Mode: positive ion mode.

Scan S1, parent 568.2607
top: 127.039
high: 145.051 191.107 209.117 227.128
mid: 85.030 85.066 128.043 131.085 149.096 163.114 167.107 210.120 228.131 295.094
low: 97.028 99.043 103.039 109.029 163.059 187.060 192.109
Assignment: Ion C24H42NO14+, likely [M+NH4]+ of C24H38O14; structure open. RT = 2.8 min

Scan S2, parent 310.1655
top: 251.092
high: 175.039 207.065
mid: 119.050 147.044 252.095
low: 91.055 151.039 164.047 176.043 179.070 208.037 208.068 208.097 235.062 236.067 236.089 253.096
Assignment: Sinapine, C16H24NO5, [M]+, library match (level 2). SMILES COc1cc(C=CC(=O)OCC[N+](C)(C)C)cc(OC)c1O. Belongs to Phenylpropanoids and polyketides / Cinnamic acids and derivatives. RT = 2.8 min

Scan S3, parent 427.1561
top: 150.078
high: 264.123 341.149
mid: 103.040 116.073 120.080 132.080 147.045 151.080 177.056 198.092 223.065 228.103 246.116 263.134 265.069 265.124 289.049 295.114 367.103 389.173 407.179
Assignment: Unassigned. RT = 2.8 min

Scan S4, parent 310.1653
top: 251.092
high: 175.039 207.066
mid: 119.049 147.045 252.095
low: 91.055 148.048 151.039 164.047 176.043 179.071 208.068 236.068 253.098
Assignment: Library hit: Sinapine; C16H24NO5; [M]+; COc1cc(C=CC(=O)OCC[N+](C)(C)C)cc(OC)c1O. (Phenylpropanoids and polyketides / Cinnamic acids and derivatives). RT = 2.8 min

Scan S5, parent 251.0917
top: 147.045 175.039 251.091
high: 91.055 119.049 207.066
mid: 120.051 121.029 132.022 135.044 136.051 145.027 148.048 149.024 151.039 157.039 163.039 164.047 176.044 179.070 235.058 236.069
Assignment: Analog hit: Sinapic acid | COc1cc(C=CC(=O)O)cc(OC)c1O | [M+H]+ | delta +26.0157 | +C2H2. Formula C13H14O5, [M+H]+. Most simply C2H2 more (two carbons and a double bond), position undetermined. Treat the relationship as a lead only. Co-elutes with S2, which gives this ion as a fragment: possibly formed in the source. RT = 2.8 min

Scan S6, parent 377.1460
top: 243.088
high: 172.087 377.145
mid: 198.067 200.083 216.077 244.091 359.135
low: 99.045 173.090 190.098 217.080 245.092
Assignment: Putatively Riboflavin (C17H20N4O6, [M+H]+): Cc1cc2nc3c(O)nc(=O)nc-3n(CC(O)C(O)C(O)CO)c2cc1C. Compound class: Pteridines and derivatives. RT = 2.9 min

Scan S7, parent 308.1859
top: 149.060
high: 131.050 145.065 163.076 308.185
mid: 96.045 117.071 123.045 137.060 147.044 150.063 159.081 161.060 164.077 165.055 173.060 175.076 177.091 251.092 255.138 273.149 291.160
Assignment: The ion is C17H26NO4+. RT = 3.1 min

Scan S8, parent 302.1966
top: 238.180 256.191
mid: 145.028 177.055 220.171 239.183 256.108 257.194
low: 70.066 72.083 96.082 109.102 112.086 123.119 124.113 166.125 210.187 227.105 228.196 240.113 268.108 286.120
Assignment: Ion C15H28NO5+, likely [M+H]+ of C15H27NO5; structure open. Likely class: Carboxylic acids and derivatives. RT = 3.1 min

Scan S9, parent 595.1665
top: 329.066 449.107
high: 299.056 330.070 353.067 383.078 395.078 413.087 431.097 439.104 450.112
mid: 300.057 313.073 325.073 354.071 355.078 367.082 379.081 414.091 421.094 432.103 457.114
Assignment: The ion is C27H31O15+. Likely class: Flavonoids. RT = 3.2 min

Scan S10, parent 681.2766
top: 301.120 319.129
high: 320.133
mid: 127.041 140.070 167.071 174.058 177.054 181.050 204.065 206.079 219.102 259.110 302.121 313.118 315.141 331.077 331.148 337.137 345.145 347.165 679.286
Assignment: Unknown. RT = 3.3 min

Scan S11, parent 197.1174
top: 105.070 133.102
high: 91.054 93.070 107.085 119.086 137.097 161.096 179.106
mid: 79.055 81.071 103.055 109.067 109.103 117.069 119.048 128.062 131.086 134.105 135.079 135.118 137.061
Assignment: [M+H]+, C11H16O3, CC1(C)CC(O)CC2(C)OC(=O)C=C12, Loliolide [level 2]. Class: Organoheterocyclic compounds > Benzofurans. RT = 3.4 min

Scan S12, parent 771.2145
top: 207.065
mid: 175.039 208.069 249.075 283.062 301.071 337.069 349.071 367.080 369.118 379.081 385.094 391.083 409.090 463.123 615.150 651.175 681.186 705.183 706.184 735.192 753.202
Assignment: The ion is C37H39O18+. RT = 3.5 min

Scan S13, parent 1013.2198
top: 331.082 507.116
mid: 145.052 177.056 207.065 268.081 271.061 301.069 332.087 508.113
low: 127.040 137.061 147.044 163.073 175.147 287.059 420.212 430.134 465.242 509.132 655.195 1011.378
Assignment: The ion is C46H45O26+. RT = 3.8 min

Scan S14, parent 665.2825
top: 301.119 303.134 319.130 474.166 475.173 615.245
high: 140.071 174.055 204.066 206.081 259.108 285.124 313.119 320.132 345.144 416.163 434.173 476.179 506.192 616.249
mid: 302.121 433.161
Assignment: Ion C34H41N4O10+, likely [M+H]+ of C34H40N4O10; structure open. Likely class: Tetrapyrroles and derivatives. RT = 3.8 min

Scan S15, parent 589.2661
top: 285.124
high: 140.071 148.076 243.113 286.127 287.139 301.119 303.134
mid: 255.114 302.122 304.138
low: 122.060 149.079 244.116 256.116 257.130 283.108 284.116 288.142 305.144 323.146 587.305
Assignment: The ion is C32H37N4O7+. Likely class: Tetrapyrroles and derivatives. RT = 4.0 min

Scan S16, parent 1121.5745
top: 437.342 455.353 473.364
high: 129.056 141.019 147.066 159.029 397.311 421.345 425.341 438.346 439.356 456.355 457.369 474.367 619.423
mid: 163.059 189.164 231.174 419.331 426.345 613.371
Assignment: Ion C54H89O24+, likely [M+H]+ of C54H88O24; structure open. Likely class: Prenol lipids. RT = 4.1 min

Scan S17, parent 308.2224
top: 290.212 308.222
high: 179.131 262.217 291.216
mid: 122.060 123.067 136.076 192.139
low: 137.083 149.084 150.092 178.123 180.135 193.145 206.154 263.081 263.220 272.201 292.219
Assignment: Ion C18H30NO3+, likely [M+H]+ of C18H29NO3; structure open. Likely class: Pyridines and derivatives. RT = 4.3 min

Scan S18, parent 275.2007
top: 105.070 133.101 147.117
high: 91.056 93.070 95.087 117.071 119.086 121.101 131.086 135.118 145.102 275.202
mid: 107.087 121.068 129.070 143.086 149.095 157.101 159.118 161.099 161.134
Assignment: The ion is C18H27O2+. Likely class: Fatty Acyls. RT = 4.3 min

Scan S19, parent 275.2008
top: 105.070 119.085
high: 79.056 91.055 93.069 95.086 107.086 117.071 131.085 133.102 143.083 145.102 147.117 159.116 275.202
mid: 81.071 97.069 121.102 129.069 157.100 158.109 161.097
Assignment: The ion is C18H27O2+. Likely class: Fatty Acyls. RT = 4.3 min

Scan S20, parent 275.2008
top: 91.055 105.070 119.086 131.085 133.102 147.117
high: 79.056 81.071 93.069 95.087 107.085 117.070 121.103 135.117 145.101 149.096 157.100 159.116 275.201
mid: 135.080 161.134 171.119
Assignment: The ion is C18H27O2+. Likely class: Fatty Acyls. May be an in-source fragment. RT = 4.5 min

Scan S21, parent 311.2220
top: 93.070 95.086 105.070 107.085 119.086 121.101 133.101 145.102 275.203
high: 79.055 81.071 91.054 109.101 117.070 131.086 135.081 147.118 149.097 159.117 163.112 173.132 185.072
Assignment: The ion is C18H31O4+. Likely class: Fatty Acyls. RT = 4.5 min

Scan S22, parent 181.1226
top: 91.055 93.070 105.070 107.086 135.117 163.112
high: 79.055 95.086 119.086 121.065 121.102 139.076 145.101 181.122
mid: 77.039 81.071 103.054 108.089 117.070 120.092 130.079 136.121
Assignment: Ion C11H17O2+, likely [M+H]+ of C11H16O2; structure open. RT = 4.7 min.
Possible structures for C11H16O2 [M+H]+ (probability): Dihydroactinidiolide, CC1(C)CCCC2(C)OC(=O)C=C12: 0.14 | not listed: 0.86

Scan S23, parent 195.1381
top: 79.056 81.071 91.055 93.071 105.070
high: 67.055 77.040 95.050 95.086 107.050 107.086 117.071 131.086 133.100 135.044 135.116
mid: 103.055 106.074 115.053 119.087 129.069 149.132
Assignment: The ion is C12H19O2+. RT = 4.7 min

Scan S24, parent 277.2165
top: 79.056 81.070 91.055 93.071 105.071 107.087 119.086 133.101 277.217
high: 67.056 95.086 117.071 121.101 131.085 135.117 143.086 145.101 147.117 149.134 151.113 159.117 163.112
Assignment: The ion is C18H29O2+. May be an in-source fragment. RT = 4.7 min

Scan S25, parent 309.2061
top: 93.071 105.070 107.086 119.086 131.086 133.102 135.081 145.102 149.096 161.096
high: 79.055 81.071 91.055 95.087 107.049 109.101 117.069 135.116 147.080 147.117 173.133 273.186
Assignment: The ion is C18H29O4+. RT = 4.9 min

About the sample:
Study organism: Rhinoceros
Mass spectrometer: maXis
Preparation in this study: Serum extracted with methanol; C18 reversed-phase UHPLC on Bruker maXis Q-TOF, positive mode LC-MS/MS.
Dataset: SD Zoo - Rhino serum - 2020
Accession: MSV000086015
